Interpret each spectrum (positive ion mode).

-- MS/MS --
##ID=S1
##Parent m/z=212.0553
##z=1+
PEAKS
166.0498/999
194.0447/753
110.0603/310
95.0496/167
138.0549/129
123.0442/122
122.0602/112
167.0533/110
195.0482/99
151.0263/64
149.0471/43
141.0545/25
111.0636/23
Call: Ion formula C9H10NO5+; adduct and structure open. Likely class: Benzoxazines. Estimated probability 1.00. tR 1.9 min.
Peaks: m/z 95.0496 C6H7O+; m/z 110.0603 C6H8NO+; m/z 122.0602 C7H8NO+ loss of C2H2O4; m/z 123.0442 C7H7O2+ loss of C2H3NO3; m/z 138.0549 C7H8NO2+ loss of C2H2O3; m/z 166.0498 C8H8NO3+ loss of CH2O2; m/z 194.0447 C9H8NO4+ loss of H2O

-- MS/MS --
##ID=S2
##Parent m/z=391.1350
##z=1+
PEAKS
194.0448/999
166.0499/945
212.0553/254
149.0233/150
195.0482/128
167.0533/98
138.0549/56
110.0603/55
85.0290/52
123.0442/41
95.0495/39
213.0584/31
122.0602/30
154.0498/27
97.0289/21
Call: DIMBOA + O-Hex, COc1ccc2c(c1)OC(OC1OC(CO)C(O)C(O)C1O)C(=O)N2O or a close isomer (C15H19NO10, [M+NH4]+). Likely class: Organooxygen compounds. Estimated probability 0.90. tR 2.0 min.
Ranked candidates for C15H19NO10 [M+NH4]+: DIMBOA + O-Hex, COc1ccc2c(c1)OC(OC1OC(CO)C(O)C(O)C1O)C(=O)N2O, p=90%; not listed, p=10%
Peaks: m/z 85.0290 C4H5O2+; m/z 110.0603 C6H8NO+; m/z 123.0442 C7H7O2+; m/z 138.0549 C7H8NO2+; m/z 149.0233 C8H5O3+; m/z 166.0499 C8H8NO3+; m/z 194.0448 C9H8NO4+; m/z 212.0553 C9H10NO5+

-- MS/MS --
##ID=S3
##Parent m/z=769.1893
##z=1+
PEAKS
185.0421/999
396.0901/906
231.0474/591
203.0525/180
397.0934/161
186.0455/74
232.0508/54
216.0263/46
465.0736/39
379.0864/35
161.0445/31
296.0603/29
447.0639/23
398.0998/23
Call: Ion formula C30H38N2NaO20+; adduct and structure open. Estimated probability 0.97. tR 2.0 min.
Peaks: m/z 185.0421 C6H10NaO5+; m/z 203.0525 C6H12NaO6+; m/z 216.0263 C9H7NNaO4+

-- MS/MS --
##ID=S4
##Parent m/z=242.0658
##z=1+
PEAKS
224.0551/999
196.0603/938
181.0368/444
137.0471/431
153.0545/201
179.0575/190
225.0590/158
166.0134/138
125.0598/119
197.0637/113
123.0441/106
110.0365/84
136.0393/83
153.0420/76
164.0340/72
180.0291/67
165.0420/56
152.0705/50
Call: Ion formula C10H12NO6+; adduct and structure open. Estimated probability 1.00. tR 2.0 min.
Peaks: m/z 123.0441 C7H7O2+; m/z 125.0598 C7H9O2+; m/z 136.0393 C7H6NO2+; m/z 137.0471 C7H7NO2+•; m/z 152.0705 C8H10NO2+ loss of C2H2O4; m/z 153.0545 C8H9O3+ loss of C2H3NO3; m/z 164.0340 C8H6NO3+ loss of C2H6O3; m/z 166.0134 C7H4NO4+ loss of C3H8O2; m/z 179.0575 C9H9NO3+•; m/z 180.0291 C8H6NO4+ loss of C2H6O2; m/z 181.0368 C8H7NO4+•; m/z 196.0603 C9H10NO4+ loss of CH2O2; m/z 224.0551 C10H10NO5+ loss of H2O

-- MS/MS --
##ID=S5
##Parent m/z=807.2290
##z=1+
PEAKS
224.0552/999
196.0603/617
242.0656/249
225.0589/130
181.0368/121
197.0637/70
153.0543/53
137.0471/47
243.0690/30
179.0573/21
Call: Ion formula C32H43N2O22+; adduct and structure open. Likely class: Organooxygen compounds. Estimated probability 0.93. tR 2.1 min.
Ranked candidates for C16H21NO11 [2M+H]+: COc1ccc2c(c1OC)OC(OC1OC(CO)C(O)C(O)C1O)C(=O)N2O, p=30%; not listed, p=70%
Peaks: m/z 153.0543 C8H9O3+; m/z 181.0368 C8H7NO4+•; m/z 196.0603 C9H10NO4+; m/z 224.0552 C10H10NO5+; m/z 242.0656 C10H12NO6+

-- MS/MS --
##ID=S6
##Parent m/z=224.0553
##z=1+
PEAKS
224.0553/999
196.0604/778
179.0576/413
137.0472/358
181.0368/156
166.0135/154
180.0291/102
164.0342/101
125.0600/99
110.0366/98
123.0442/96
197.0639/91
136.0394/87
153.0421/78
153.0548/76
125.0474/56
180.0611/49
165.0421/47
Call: Ion formula C10H10NO5+; adduct and structure open. Estimated probability 1.00. tR 2.1 min.
Peaks: m/z 110.0366 C6H6O2+•; m/z 123.0442 C7H7O2+; m/z 125.0600 C7H9O2+ loss of C3HNO3; m/z 136.0394 C7H6NO2+ loss of C3H4O3; m/z 137.0472 C7H7NO2+•; m/z 153.0421 C7H7NO3+•; m/z 153.0548 C8H9O3+ loss of C2HNO2; m/z 164.0342 C8H6NO3+ loss of C2H4O2; m/z 166.0135 C7H4NO4+ loss of C3H6O; m/z 179.0576 C9H9NO3+•; m/z 180.0291 C8H6NO4+ loss of C2H4O; m/z 181.0368 C8H7NO4+•; m/z 196.0604 C9H10NO4+ loss of CO; m/z 224.0553 precursor

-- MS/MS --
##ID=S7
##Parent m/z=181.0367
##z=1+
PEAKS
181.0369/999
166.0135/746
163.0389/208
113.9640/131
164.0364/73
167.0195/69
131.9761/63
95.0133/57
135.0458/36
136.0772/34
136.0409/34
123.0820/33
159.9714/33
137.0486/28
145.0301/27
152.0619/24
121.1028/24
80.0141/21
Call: Not annotated. tR 2.1 min.

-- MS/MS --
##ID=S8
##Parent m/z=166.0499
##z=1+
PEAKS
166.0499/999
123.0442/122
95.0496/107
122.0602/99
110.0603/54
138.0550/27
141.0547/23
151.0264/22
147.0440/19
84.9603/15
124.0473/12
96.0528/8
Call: Level 3: C8H7NO3 | [M+H]+ | Coixol or isomer | c1cc(OC)cc2oc(=O)[nH]c12. tR 2.1 min.
Peaks: m/z 95.0496 C6H7O+ loss of C2HNO2; m/z 110.0603 C6H8NO+ loss of C2O2; m/z 122.0602 C7H8NO+ loss of CO2; m/z 123.0442 C7H7O2+ loss of HNCO; m/z 138.0550 C7H8NO2+ loss of CO; m/z 151.0264 C7H5NO3+•; m/z 166.0499 precursor

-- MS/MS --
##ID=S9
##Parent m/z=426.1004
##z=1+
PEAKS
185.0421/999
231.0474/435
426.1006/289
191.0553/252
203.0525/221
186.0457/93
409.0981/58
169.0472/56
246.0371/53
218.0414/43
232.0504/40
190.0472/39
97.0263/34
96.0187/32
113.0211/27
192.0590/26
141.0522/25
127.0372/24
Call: Likely formula C16H21NO11 ([M+Na]+, ion C16H21NNaO11+). Likely class: Organooxygen compounds. Estimated probability 0.96. tR 2.1 min.
Ranked candidates for C16H21NO11 [M+Na]+: COc1ccc2c(c1OC)OC(OC1OC(CO)C(O)C(O)C1O)C(=O)N2O, p=46%; COc1ccc2c(c1)OC(O)(C1(O)C(O)OC(CO)C(O)C1O)C(=O)N2OC, p=5%; COc1cc2c(cc1OC)N(O)C(=O)C(OC1OC(CO)C(O)C(O)C1O)O2 (in silico), p=4%; COc1c(CO)ccc2c1OC(OC1OC(CO)C(O)C(O)C1O)C(=O)N2O, p=4%; not listed, p=41%
Peaks: m/z 169.0472 C6H10NaO4+; m/z 185.0421 C6H10NaO5+; m/z 191.0553 C7H11O6+; m/z 203.0525 C6H12NaO6+; m/z 231.0474 C7H12NaO7+; m/z 246.0371 C10H9NNaO5+; m/z 426.1006 precursor

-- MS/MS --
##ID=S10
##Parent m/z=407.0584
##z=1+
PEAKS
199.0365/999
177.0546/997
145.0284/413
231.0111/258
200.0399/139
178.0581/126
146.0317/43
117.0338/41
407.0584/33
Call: Likely formula C16H16O11 ([M+Na]+, ion C16H16NaO11+). Estimated probability 0.99. tR 2.1 min.
Ranked candidates for C16H16O11 [M+Na]+: 2-Feruloylhydroxycitric acid, COc1cc(C=CC(=O)OC(C(=O)O)C(O)(CC(=O)O)C(=O)O)ccc1O, p=45%; not listed, p=55%
Peaks: m/z 117.0338 C8H5O+; m/z 145.0284 C9H5O2+; m/z 177.0546 C10H9O3+; m/z 199.0365 C10H8NaO3+; m/z 231.0111 C6H8NaO8+; m/z 407.0584 precursor

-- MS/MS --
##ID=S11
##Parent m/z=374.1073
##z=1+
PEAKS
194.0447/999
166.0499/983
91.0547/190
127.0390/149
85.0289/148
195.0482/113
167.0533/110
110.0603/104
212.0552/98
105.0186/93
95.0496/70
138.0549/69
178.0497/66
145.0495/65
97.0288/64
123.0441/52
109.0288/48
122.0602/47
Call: Tentative: DIMBOA + O-Hex (C15H19NO10, [M+H]+), COc1ccc2c(c1)OC(OC1OC(CO)C(O)C(O)C1O)C(=O)N2O, or a close isomer. tR 2.1 min.
Peaks: m/z 85.0289 C4H5O2+; m/z 95.0496 C6H7O+; m/z 110.0603 C6H8NO+; m/z 122.0602 C7H8NO+; m/z 138.0549 C7H8NO2+; m/z 166.0499 C8H8NO3+; m/z 178.0497 C9H8NO3+; m/z 194.0447 C9H8NO4+; m/z 212.0552 C9H10NO5+

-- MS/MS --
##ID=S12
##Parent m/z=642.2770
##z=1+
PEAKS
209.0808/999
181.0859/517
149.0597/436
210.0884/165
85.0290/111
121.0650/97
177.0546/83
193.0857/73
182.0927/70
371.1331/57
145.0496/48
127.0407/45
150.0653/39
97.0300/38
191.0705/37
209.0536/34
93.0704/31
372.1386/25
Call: Likely formula C30H40O14 ([M+NH4]+, ion C30H44NO14+). Estimated probability 0.99. tR 2.2 min.
Peaks: m/z 85.0290 C4H5O2+; m/z 121.0650 C8H9O+; m/z 145.0496 C6H9O4+; m/z 149.0597 C9H9O2+; m/z 177.0546 C10H9O3+; m/z 181.0859 C10H13O3+; m/z 193.0857 C11H13O3+; m/z 209.0808 C11H13O4+; m/z 210.0884 C11H14O4+•; m/z 371.1331 C17H23O9+

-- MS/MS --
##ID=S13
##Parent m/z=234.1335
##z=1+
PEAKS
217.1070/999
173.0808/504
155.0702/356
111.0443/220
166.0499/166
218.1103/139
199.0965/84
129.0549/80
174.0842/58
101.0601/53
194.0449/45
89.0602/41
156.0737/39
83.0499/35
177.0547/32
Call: Ion formula C10H20NO5+; adduct and structure open. Estimated probability 1.00. tR 2.3 min.
Peaks: m/z 89.0602 C4H9O2+; m/z 101.0601 C5H9O2+; m/z 111.0443 C6H7O2+; m/z 129.0549 C6H9O3+; m/z 155.0702 C8H11O3+ loss of C2H9NO2; m/z 173.0808 C8H13O4+ loss of C2H7NO; m/z 199.0965 C10H15O4+ loss of H2O + NH3; m/z 217.1070 C10H17O5+ loss of NH3

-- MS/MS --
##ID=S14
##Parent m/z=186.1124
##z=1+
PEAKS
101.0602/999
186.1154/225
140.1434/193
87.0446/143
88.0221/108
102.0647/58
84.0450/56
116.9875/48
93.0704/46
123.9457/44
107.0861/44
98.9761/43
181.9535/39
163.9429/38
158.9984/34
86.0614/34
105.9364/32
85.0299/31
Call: Ion formula C9H16NO3+; adduct and structure open. Estimated probability 0.93. tR 2.3 min.
Peaks: m/z 84.0450 C4H6NO+; m/z 87.0446 C4H7O2+ loss of C5H9NO; m/z 93.0704 C7H9+ loss of C2H7NO3; m/z 101.0602 C5H9O2+ loss of C4H7NO; m/z 107.0861 C8H11+ loss of CH5NO3

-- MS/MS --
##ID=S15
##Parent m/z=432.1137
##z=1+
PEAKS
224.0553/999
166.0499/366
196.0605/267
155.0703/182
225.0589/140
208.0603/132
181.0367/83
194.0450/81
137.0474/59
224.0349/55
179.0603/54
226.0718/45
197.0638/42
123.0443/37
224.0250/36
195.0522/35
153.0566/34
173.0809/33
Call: Likely formula C17H21NO12 ([M+H]+, ion C17H22NO12+). Likely class: Organooxygen compounds. Estimated probability 0.96. tR 2.3 min.
Peaks: m/z 155.0703 C8H11O3+; m/z 166.0499 C8H8NO3+; m/z 194.0450 C9H8NO4+; m/z 196.0605 C9H10NO4+; m/z 208.0603 C10H10NO4+; m/z 224.0553 C10H10NO5+; m/z 226.0718 C10H12NO5+

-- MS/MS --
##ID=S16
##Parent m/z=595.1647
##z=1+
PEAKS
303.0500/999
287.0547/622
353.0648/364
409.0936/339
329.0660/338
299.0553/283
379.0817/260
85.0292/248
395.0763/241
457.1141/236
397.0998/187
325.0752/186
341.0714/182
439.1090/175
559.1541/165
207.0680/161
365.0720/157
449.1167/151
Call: Ion formula C27H31O15+; adduct and structure open. Estimated probability 0.98. tR 2.3 min.
Peaks: m/z 85.0292 C4H5O2+; m/z 287.0547 C15H11O6+; m/z 299.0553 C16H11O6+; m/z 303.0500 C15H11O7+; m/z 329.0660 C17H13O7+; m/z 341.0714 C11H17O12+; m/z 365.0720 C13H17O12+; m/z 397.0998 C14H21O13+; m/z 439.1090 C16H23O14+; m/z 457.1141 C23H21O10+

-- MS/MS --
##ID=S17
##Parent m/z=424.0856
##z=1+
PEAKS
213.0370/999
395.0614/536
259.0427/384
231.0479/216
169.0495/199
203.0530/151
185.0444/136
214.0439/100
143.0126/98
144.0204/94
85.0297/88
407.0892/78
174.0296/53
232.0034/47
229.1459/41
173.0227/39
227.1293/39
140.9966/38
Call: Likely formula C16H19NO11 ([M+Na]+, ion C16H19NNaO11+). Another ion of the same compound would help confirm this. Estimated probability 0.92. tR 2.4 min.
Peaks: m/z 169.0495 C8H9O4+; m/z 185.0444 C8H9O5+; m/z 203.0530 C6H12NaO6+; m/z 213.0370 C7H10NaO6+; m/z 231.0479 C7H12NaO7+; m/z 259.0427 C8H12NaO8+

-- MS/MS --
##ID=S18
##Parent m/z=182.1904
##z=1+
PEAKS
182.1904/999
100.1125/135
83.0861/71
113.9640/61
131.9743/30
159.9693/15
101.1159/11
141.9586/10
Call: Ion formula C12H24N+; adduct and structure open. Likely class: Organonitrogen compounds. Estimated probability 1.00. tR 2.5 min.
Peaks: m/z 83.0861 C6H11+ loss of C6H13N; m/z 100.1125 C6H14N+ loss of C6H10; m/z 182.1904 precursor

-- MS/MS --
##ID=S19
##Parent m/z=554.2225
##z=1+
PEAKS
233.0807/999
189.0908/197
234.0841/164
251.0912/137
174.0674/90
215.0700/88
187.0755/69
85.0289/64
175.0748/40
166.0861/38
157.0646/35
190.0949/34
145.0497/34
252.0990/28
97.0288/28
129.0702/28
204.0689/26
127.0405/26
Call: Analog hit: Isolariciresinol 9'-O-glucoside | COc1cc(C2c3cc(O)c(OC)cc3CC(CO)C2COC2OC(CO)C(O)C(O)C2O)ccc1O | [M+NH4]+ | delta +13.9793 | +O -H2. So [M+NH4]+ of C26H32O12. Most simply CH2 oxidized to a carbonyl, position undetermined. The link is tentative. tR 2.5 min.
Peaks: m/z 129.0702 C10H9+; m/z 157.0646 C11H9O+; m/z 175.0748 C11H11O2+; m/z 187.0755 C12H11O2+; m/z 189.0908 C12H13O2+; m/z 215.0700 C13H11O3+; m/z 233.0807 C13H13O4+; m/z 251.0912 C13H15O5+

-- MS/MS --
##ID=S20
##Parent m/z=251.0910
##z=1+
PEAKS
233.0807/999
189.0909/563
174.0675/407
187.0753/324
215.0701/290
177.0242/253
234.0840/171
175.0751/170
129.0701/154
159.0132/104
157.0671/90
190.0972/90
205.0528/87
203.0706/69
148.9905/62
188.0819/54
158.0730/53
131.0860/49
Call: Likely formula C13H14O5 ([M+H]+, ion C13H15O5+). Estimated probability 0.97. tR 2.5 min.
Ranked candidates for C13H14O5 [M+H]+: Citrinin, CC1=C2C(=COC(C)C2C)C(=O)C(C(=O)O)=C1O, p=6%; Clearanol H, C=C1OC(=O)c2c(O)cc(OC)c(CO)c2C1C, p=4%; not listed, p=90%
Peaks: m/z 129.0701 C10H9+; m/z 131.0860 C10H11+; m/z 174.0675 C11H10O2+•; m/z 175.0751 C11H11O2+ loss of C2H4O3; m/z 187.0753 C12H11O2+ loss of CH2O2 + H2O; m/z 189.0909 C12H13O2+ loss of CH2O3; m/z 203.0706 C12H11O3+ loss of CH4O2; m/z 215.0701 C13H11O3+ loss of 2 H2O; m/z 233.0807 C13H13O4+ loss of H2O

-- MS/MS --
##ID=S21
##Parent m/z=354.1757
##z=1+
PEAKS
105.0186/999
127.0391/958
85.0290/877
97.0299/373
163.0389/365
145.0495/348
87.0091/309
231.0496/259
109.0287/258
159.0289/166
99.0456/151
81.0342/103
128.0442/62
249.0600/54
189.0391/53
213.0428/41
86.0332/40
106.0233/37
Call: Likely formula C14H24O9 ([M+NH4]+, ion C14H28NO9+). Estimated probability 0.99. tR 2.5 min.
Ranked candidates for C14H24O9 [M+NH4]+: CC(C)CCOC1OC(COC(=O)CC(=O)O)C(O)C(O)C1O (in silico), p=7%; CCCCCOC1OC(COC(=O)CC(=O)O)C(O)C(O)C1O (in silico), p=5%; not listed, p=88%
Peaks: m/z 81.0342 C5H5O+; m/z 85.0290 C4H5O2+; m/z 105.0186 C3H5O4+; m/z 109.0287 C6H5O2+; m/z 127.0391 C6H7O3+; m/z 145.0495 C6H9O4+; m/z 159.0289 C6H7O5+; m/z 163.0389 C9H7O3+; m/z 189.0391 C7H9O6+

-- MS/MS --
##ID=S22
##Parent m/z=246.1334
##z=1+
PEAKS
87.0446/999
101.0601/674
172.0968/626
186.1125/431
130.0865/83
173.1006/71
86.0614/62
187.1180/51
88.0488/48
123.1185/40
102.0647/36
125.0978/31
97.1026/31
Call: Likely formula C11H19NO5 ([M+H]+, ion C11H20NO5+). Likely class: Carboxylic acids and derivatives. Estimated probability 0.90. tR 2.6 min.
Ranked candidates for C11H19NO5 [M+H]+: CCC(=O)OCCN(CCOC(C)=O)C(C)=O (in silico), p=14%; CCC(=O)N(CCOC(C)=O)CCOC(C)=O (in silico), p=5%; not listed, p=81%
Peaks: m/z 87.0446 C4H7O2+; m/z 101.0601 C5H9O2+; m/z 130.0865 C6H12NO2+; m/z 172.0968 C8H14NO3+ loss of C3H6O2; m/z 186.1125 C9H16NO3+ loss of C2H4O2

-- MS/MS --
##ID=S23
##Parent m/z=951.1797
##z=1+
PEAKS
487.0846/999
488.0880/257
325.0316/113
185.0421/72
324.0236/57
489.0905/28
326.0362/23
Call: Ion formula C42H40NaO24+; adduct and structure open. Likely class: Flavonoids. Estimated probability 0.98. tR 2.6 min.
Peaks: m/z 185.0421 C6H10NaO5+; m/z 325.0316 C15H10NaO7+; m/z 487.0846 C21H20NaO12+

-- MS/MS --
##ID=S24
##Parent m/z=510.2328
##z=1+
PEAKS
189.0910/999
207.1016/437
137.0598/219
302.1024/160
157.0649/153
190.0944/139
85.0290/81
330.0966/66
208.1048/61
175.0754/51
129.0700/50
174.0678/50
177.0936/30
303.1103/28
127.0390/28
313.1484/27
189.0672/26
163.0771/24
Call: Likely formula C25H32O10 ([M+NH4]+, ion C25H36NO10+). Estimated probability 0.99. tR 2.7 min.
Ranked candidates for C25H32O10 [M+NH4]+: COc1cc(C2c3cc(O)ccc3CC(CO)C2COC2OC(CO)C(O)C(O)C2O)ccc1O, p=6%; Schizandriside, COc1cc(C2c3cc(O)c(OC)cc3CC(CO)C2COC2OCC(O)C(O)C2O)ccc1O, p=4%; not listed, p=90%
Peaks: m/z 85.0290 C4H5O2+; m/z 129.0700 C10H9+; m/z 137.0598 C8H9O2+; m/z 157.0649 C11H9O+; m/z 175.0754 C11H11O2+; m/z 189.0910 C12H13O2+; m/z 207.1016 C12H15O3+; m/z 302.1024 C16H16NO5+

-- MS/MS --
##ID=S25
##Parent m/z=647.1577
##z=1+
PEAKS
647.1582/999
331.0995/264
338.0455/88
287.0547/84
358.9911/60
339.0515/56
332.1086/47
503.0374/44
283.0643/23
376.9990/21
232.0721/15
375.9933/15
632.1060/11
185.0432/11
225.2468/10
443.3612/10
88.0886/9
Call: isorhamnetin-3-O-rutinoside, COc1cc(-c2oc3cc(O)cc(O)c3c(=O)c2OC2OC(COC3OC(C)C(O)C(O)C3O)C(O)C(O)C2O)ccc1O or a close isomer (C28H32O16, [M+Na]+). Likely class: Flavonoids. Estimated probability 0.98. tR 2.7 min.
Ranked candidates for C28H32O16 [M+Na]+: isorhamnetin-3-O-rutinoside, COc1cc(-c2oc3cc(O)cc(O)c3c(=O)c2OC2OC(COC3OC(C)C(O)C(O)C3O)C(O)C(O)C2O)ccc1O, p=22%; Isorhamnetin 3-O-neohesperidoside, COc1cc(-c2oc3cc(O)cc(O)c3c(=O)c2OC2OC(CO)C(O)C(O)C2OC2OC(C)C(O)C(O)C2O)ccc1O, p=10%; Tamarixetin 3-robinobioside, COc1ccc(-c2oc3cc(O)cc(O)c3c(=O)c2OC2OC(COC3OC(C)C(O)C(O)C3O)C(O)C(O)C2O)cc1O, p=8%; 7-O-Methylrutin, COc1cc(O)c2c(=O)c(OC3OC(COC4OC(C)C(O)C(O)C4O)C(O)C(O)C3O)c(-c3ccc(O)c(O)c3)oc2c1, p=7%; COc1cc(-c2oc3cc(O)cc(O)c3c(=O)c2OC2OC(CO)C(OC3OC(C)C(O)C(O)C3O)C(O)C2O)ccc1O, p=3%; not listed, p=50%
Peaks: m/z 185.0432 C6H10NaO5+; m/z 283.0643 C7H16NaO10+; m/z 287.0547 C15H11O6+; m/z 331.0995 C12H20NaO9+; m/z 339.0515 C18H11O7+; m/z 376.9990 C12H9O14+; m/z 647.1582 precursor

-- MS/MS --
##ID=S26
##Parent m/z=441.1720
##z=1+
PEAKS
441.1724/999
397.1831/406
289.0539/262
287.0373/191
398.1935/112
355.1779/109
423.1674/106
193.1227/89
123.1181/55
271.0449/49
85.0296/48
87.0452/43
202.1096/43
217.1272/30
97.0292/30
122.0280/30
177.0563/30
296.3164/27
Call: Likely formula C19H30O10 ([M+Na]+, ion C19H30NaO10+). Estimated probability 0.93. tR 2.7 min.
Ranked candidates for C19H30O10 [M+Na]+: CC(C)C1=CC(OC2OC(COC(=O)CC(=O)O)C(O)C(O)C2O)C(C)(O)CC1, p=9%; C=CC(C)(O)CCC=C(C)COC1OC(COC(=O)CC(=O)O)C(O)C(O)C1O (in silico), p=4%; not listed, p=87%
Peaks: m/z 87.0452 C4H7O2+; m/z 97.0292 C5H5O2+; m/z 193.1227 C12H17O2+; m/z 271.0449 C11H11O8+; m/z 287.0373 C9H12NaO9+; m/z 289.0539 C9H14NaO9+; m/z 397.1831 C18H30NaO8+ loss of CO2; m/z 441.1724 precursor

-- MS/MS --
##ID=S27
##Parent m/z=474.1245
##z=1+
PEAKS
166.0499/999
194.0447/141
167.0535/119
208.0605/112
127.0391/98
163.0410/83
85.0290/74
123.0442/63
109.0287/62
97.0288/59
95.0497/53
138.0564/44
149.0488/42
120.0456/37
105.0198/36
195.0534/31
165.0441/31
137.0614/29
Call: Ion formula C19H24NO13+; adduct and structure open. Estimated probability 0.99. tR 2.7 min.
Peaks: m/z 85.0290 C4H5O2+; m/z 95.0497 C6H7O+; m/z 97.0288 C5H5O2+; m/z 109.0287 C6H5O2+; m/z 123.0442 C7H7O2+; m/z 127.0391 C6H7O3+; m/z 166.0499 C8H8NO3+; m/z 194.0447 C9H8NO4+; m/z 208.0605 C10H10NO4+

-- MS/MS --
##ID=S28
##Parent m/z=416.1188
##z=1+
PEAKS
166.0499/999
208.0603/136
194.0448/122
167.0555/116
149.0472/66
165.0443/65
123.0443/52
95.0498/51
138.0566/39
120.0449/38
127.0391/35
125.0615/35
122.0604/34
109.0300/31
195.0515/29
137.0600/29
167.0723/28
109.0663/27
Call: Likely formula C17H21NO11 ([M+H]+, ion C17H22NO11+). Estimated probability 0.94. tR 2.8 min.
Peaks: m/z 95.0498 C6H7O+; m/z 123.0443 C7H7O2+; m/z 166.0499 C8H8NO3+; m/z 194.0448 C9H8NO4+; m/z 208.0603 C10H10NO4+

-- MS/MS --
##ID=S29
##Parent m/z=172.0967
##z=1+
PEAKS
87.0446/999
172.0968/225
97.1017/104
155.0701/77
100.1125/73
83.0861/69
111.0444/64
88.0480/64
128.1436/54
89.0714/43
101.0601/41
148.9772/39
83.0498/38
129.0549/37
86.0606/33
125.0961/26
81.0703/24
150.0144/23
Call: Ion formula C8H14NO3+; adduct and structure open. Estimated probability 0.99. tR 2.8 min.
Peaks: m/z 83.0861 C6H11+ loss of C2H3NO3; m/z 87.0446 C4H7O2+ loss of C4H7NO; m/z 97.1017 C7H13+ loss of CHNO3; m/z 100.1125 C6H14N+ loss of C2O3; m/z 101.0601 C5H9O2+ loss of C3H5NO; m/z 111.0444 C6H7O2+ loss of C2H7NO; m/z 155.0701 C8H11O3+ loss of NH3; m/z 172.0968 precursor

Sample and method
Source: Zea mays
Acquired on: Q-Exactive
This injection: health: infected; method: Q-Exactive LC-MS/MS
Project: 3D-Maize I
Keywords: Maize, Metabolomics, LC-MS/MS
